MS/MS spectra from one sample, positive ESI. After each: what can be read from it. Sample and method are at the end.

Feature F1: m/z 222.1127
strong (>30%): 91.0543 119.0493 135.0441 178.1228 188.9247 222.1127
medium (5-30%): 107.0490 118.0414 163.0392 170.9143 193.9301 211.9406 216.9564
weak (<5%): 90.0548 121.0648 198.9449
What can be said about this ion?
Peaks explained: 178.1228 C11H16NO+, 119.0493 C8H7O+, 91.0543 C7H7+. Composition C12H16NO3+; not identified further. Retention 7.1 min.

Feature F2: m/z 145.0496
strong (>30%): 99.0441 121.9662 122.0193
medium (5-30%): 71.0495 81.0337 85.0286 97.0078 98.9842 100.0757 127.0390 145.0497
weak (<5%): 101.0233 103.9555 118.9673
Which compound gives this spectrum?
Peaks explained: 99.0441 C5H7O2+, 71.0495 C4H7O+. Composition C6H9O4+; not identified further. Retention 7.2 min.

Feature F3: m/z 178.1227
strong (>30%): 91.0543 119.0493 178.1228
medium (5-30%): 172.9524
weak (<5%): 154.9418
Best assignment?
Main product ions: 119.0493 C8H7O+, 91.0543 C7H7+. Composition C11H16NO+; not identified further. Retention 7.3 min.
Ranked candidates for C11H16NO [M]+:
- (2-formylphenyl)methyl-trimethylazanium, C[N+](C)(C)Cc1ccccc1C=O (0.25)
- [(E)-2-(4-hydroxyphenyl)ethenyl]-trimethylazanium, C[N+](C)(C)C=Cc1ccc(O)cc1 (0.06)
- trimethyl(phenacyl)azanium, C[N+](C)(C)CC(=O)c1ccccc1 (0.05)
- trimethyl-(4-methylbenzoyl)azanium, Cc1ccc(C(=O)[N+](C)(C)C)cc1 (0.04)
- not listed (0.60)

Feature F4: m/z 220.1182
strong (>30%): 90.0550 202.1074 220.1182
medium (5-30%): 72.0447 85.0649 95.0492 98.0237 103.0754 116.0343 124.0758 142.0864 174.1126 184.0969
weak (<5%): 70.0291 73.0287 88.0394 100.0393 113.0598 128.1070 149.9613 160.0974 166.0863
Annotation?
Losses: H2O (water) to 202.1074. [M+H]+ of pantothenic acid (C9H17NO5); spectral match. N(CCC(=O)O)C(=O)C(O)C(C)(C)CO. Belongs to Organooxygen compounds. Retention 7.3 min.

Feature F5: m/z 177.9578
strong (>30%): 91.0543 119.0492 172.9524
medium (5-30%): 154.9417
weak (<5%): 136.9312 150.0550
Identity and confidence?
Unknown. Retention 7.4 min.

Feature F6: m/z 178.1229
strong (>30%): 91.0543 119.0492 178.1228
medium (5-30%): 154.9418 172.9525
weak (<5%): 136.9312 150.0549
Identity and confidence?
Main product ions: 119.0492 C8H7O+, 91.0543 C7H7+. Composition C11H16NO+; not identified further. Retention 7.4 min.
Ranked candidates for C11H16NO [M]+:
- (2-formylphenyl)methyl-trimethylazanium, C[N+](C)(C)Cc1ccccc1C=O (0.25)
- [(E)-2-(4-hydroxyphenyl)ethenyl]-trimethylazanium, C[N+](C)(C)C=Cc1ccc(O)cc1 (0.06)
- trimethyl(phenacyl)azanium, C[N+](C)(C)CC(=O)c1ccccc1 (0.05)
- trimethyl-(4-methylbenzoyl)azanium, Cc1ccc(C(=O)[N+](C)(C)C)cc1 (0.04)
- not listed (0.60)

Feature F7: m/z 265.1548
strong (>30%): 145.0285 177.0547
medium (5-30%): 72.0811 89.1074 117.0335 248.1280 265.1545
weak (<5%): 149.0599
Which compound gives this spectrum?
Diagnostic: 177.0547 feruloyl acylium. Feruloylputrescine, C14H20N2O3, [M+H]+, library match (level 2). SMILES COc1cc(C=CC(=O)NCCCCN)ccc1O. Compound class: Phenylpropanoids and polyketides / Cinnamic acids and derivatives. Retention 7.4 min.

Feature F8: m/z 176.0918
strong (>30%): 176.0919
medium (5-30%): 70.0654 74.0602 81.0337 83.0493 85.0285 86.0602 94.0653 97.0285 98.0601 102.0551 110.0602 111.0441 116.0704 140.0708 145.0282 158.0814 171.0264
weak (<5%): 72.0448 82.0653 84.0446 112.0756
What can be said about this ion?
Peaks explained: 158.0814 C7H12NO3+, 140.0708 C7H10NO2+, 98.0601 C5H8NO+. Composition C7H14NO4+; not identified further. Retention 7.5 min.

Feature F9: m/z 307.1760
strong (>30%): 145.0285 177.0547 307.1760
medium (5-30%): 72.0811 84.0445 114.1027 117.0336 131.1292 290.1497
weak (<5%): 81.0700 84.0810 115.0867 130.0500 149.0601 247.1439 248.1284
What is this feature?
Peaks explained: 177.0547 C10H9O3+, 145.0285 C9H5O2+, 114.1027 C5H12N3+, 72.0811 C4H10N+. [M+H]+ of Feruloyl agmatine (C15H22N4O3); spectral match. COc1cc(C=CC(=O)NCCCCN=C(N)N)ccc1O. Class: Phenylpropanoids and polyketides / Cinnamic acids and derivatives. Retention 7.5 min.

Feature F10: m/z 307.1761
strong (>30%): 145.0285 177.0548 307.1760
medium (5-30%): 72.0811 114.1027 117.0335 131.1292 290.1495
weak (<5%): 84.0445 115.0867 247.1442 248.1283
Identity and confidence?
Fragments: 177.0548 C10H9O3+, 145.0285 C9H5O2+. C15H22N4O3, seen as [M+H]+. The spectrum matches Feruloyl agmatine, COc1cc(C=CC(=O)NCCCCN=C(N)N)ccc1O (MSI level 2). Compound class: Phenylpropanoids and polyketides / Cinnamic acids and derivatives. Retention 7.6 min.

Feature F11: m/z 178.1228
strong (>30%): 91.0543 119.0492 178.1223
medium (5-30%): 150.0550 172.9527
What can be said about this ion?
Assigned ions: 119.0492 C8H7O+, 91.0543 C7H7+. Composition C11H16NO+; not identified further. Retention 7.6 min.
Ranked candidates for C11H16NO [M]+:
- [(E)-2-(4-hydroxyphenyl)ethenyl]-trimethylazanium, C[N+](C)(C)C=Cc1ccc(O)cc1 (0.12)
- trimethyl(phenacyl)azanium, C[N+](C)(C)CC(=O)c1ccccc1 (0.10)
- trimethyl-(4-methylbenzoyl)azanium, Cc1ccc(C(=O)[N+](C)(C)C)cc1 (0.06)
- (2-formylphenyl)methyl-trimethylazanium, C[N+](C)(C)Cc1ccccc1C=O (0.05)
- not listed (0.67)

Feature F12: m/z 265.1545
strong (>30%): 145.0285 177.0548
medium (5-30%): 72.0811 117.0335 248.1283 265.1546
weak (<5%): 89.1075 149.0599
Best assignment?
Diagnostic: 177.0548 feruloyl acylium. Feruloylputrescine, C14H20N2O3, [M+H]+, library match (level 2). SMILES COc1cc(C=CC(=O)NCCCCN)ccc1O. Belongs to Phenylpropanoids and polyketides / Cinnamic acids and derivatives. Retention 7.7 min.

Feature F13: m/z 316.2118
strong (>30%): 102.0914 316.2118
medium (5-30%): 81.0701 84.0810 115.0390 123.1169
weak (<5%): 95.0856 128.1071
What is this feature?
Fragments: 123.1169 C9H15+, 102.0914 C5H12NO+, 81.0701 C6H9+. Ion C16H30NO5+, likely [M+H]+ of C16H29NO5; structure open. Class: Fatty Acyls. Retention 7.7 min.
Ranked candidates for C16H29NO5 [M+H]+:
- COC(=O)CCC(=O)OCCN1C(C)(C)CC(O)CC1(C)C (0.11)
- CC1(C)CC(OC(=O)CCCC(=O)O)CC(C)(C)N1CCO (in silico) (0.03)
- COC(=O)CCC(=O)OC1CC(C)(C)N(CCO)C(C)(C)C1 (in silico) (0.03)
- not listed (0.83)

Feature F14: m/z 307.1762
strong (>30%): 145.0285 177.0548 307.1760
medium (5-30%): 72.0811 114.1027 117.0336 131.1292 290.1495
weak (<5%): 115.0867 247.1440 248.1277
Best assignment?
Main product ions: 177.0548 C10H9O3+, 145.0285 C9H5O2+, 114.1027 C5H12N3+. Feruloyl agmatine, C15H22N4O3, [M+H]+, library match (level 2). SMILES COc1cc(C=CC(=O)NCCCCN=C(N)N)ccc1O. Retention 7.8 min.

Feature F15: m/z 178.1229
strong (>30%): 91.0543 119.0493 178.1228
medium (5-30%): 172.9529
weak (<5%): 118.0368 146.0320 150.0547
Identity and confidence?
Fragment formulas: 119.0493 C8H7O+, 91.0543 C7H7+. Composition C11H16NO+; not identified further. Retention 7.8 min.
Ranked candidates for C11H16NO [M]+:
- [(E)-2-(4-hydroxyphenyl)ethenyl]-trimethylazanium, C[N+](C)(C)C=Cc1ccc(O)cc1 (0.12)
- trimethyl(phenacyl)azanium, C[N+](C)(C)CC(=O)c1ccccc1 (0.10)
- trimethyl-(4-methylbenzoyl)azanium, Cc1ccc(C(=O)[N+](C)(C)C)cc1 (0.06)
- (2-formylphenyl)methyl-trimethylazanium, C[N+](C)(C)Cc1ccccc1C=O (0.05)
- not listed (0.67)

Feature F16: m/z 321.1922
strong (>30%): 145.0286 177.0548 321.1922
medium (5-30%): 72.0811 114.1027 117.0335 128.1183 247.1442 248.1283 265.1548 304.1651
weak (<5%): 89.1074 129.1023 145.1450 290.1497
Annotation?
Assigned ions: 177.0548 C10H9O3+, 145.0286 C9H5O2+. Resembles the [M+H]+ spectrum of Feruloyl agmatine (COc1cc(C=CC(=O)NCCCCN=C(N)N)ccc1O, m/z 307.1765); the precursor differs by +CH2. Formula C16H24N4O3, [M+H]+. The scaffold is a hypothesis. Retention 7.8 min.

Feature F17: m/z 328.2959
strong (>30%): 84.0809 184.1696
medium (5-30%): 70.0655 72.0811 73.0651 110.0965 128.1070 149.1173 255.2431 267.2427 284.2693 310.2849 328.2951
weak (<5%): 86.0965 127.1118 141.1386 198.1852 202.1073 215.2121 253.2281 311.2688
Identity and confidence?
Main product ions: 284.2693 C16H34N3O+, 184.1696 C11H22NO+, 128.1070 C7H14NO+, 84.0809 C5H10N+. Ion C18H38N3O2+, likely [M+H]+ of C18H37N3O2; structure open. Retention 7.9 min.

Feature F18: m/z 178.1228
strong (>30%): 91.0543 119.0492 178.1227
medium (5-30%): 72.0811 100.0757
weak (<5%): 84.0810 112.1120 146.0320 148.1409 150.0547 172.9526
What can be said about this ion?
Main product ions: 119.0492 C8H7O+, 100.0757 C5H10NO+, 91.0543 C7H7+, 72.0811 C4H10N+. Composition C11H16NO+; not identified further. Retention 7.9 min.
Ranked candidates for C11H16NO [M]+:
- [(E)-2-(4-hydroxyphenyl)ethenyl]-trimethylazanium, C[N+](C)(C)C=Cc1ccc(O)cc1 (0.12)
- trimethyl(phenacyl)azanium, C[N+](C)(C)CC(=O)c1ccccc1 (0.10)
- trimethyl-(4-methylbenzoyl)azanium, Cc1ccc(C(=O)[N+](C)(C)C)cc1 (0.06)
- (2-formylphenyl)methyl-trimethylazanium, C[N+](C)(C)Cc1ccccc1C=O (0.05)
- not listed (0.67)

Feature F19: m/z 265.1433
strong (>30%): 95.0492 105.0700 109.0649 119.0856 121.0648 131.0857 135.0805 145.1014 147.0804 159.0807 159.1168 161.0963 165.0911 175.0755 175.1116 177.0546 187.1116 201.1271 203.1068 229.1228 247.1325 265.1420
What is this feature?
Unknown. Retention 8.0 min.

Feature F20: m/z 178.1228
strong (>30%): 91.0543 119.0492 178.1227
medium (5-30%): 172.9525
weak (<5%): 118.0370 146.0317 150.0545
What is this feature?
Main product ions: 119.0492 C8H7O+, 91.0543 C7H7+. Composition C11H16NO+; not identified further. Retention 8.1 min.
Ranked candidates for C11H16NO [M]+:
- [(E)-2-(4-hydroxyphenyl)ethenyl]-trimethylazanium, C[N+](C)(C)C=Cc1ccc(O)cc1 (0.12)
- trimethyl(phenacyl)azanium, C[N+](C)(C)CC(=O)c1ccccc1 (0.10)
- trimethyl-(4-methylbenzoyl)azanium, Cc1ccc(C(=O)[N+](C)(C)C)cc1 (0.06)
- (2-formylphenyl)methyl-trimethylazanium, C[N+](C)(C)Cc1ccccc1C=O (0.05)
- not listed (0.67)

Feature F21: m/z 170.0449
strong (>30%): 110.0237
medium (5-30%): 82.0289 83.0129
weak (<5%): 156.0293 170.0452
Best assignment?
Fragments: 110.0237 C5H4NO2+, 83.0129 C4H3O2+, 82.0289 C4H4NO+. Composition C7H8NO4+; not identified further. Retention 8.1 min.

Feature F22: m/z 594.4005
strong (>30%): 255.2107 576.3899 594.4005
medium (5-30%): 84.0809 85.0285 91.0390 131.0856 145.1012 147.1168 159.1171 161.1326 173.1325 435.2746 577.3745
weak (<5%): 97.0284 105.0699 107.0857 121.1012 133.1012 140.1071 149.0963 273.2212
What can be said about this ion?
Assigned ions: 576.3899 C33H54NO7+, 255.2107 C19H27+, 161.1326 C12H17+, 84.0809 C5H10N+. Ion C33H56NO8+, likely [M+H]+ of C33H55NO8; structure open. Retention 8.2 min.
Ranked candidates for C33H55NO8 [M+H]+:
- CC1CNC2(OC3CC4C5CCC6CC(OC7OC(CO)C(O)C(O)C7O)CCC6(C)C5CCC4(C)C3C2C)C(O)C1 (in silico) (0.12)
- not listed (0.88)

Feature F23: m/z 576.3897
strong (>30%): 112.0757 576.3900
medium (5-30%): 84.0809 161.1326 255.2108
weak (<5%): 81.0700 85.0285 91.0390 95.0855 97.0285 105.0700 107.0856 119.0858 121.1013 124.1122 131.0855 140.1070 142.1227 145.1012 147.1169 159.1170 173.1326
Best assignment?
Main product ions: 255.2108 C19H27+, 112.0757 C6H10NO+, 84.0809 C5H10N+. Tentative composition C33H54NO7+. Retention 8.3 min.

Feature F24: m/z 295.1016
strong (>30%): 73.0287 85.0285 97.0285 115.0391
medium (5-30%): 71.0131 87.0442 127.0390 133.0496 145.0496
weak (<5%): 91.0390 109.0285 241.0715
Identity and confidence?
Composition C11H19O9+; not identified further. Retention 8.4 min.

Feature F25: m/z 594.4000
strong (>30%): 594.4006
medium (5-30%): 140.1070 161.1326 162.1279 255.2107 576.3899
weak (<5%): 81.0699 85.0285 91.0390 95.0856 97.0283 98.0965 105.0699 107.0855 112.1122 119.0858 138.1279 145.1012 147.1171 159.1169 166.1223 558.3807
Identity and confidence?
Peaks explained: 576.3899 C33H54NO7+, 162.1279 C11H16N+, 161.1326 C12H17+, 140.1070 C8H14NO+. Composition C33H56NO8+; not identified further. Class: Steroids and steroid derivatives. Retention 8.4 min.

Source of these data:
Source: Solanum lycopersicum
MS platform: Q Exactive
Time: 1 days post planting
Method: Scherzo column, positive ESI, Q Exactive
Material: Seedling
Extract: methanol-water (1:1)
Dataset: Tomato Endophyte Positive Mode
Keywords: Tomato, Endophyte
Repository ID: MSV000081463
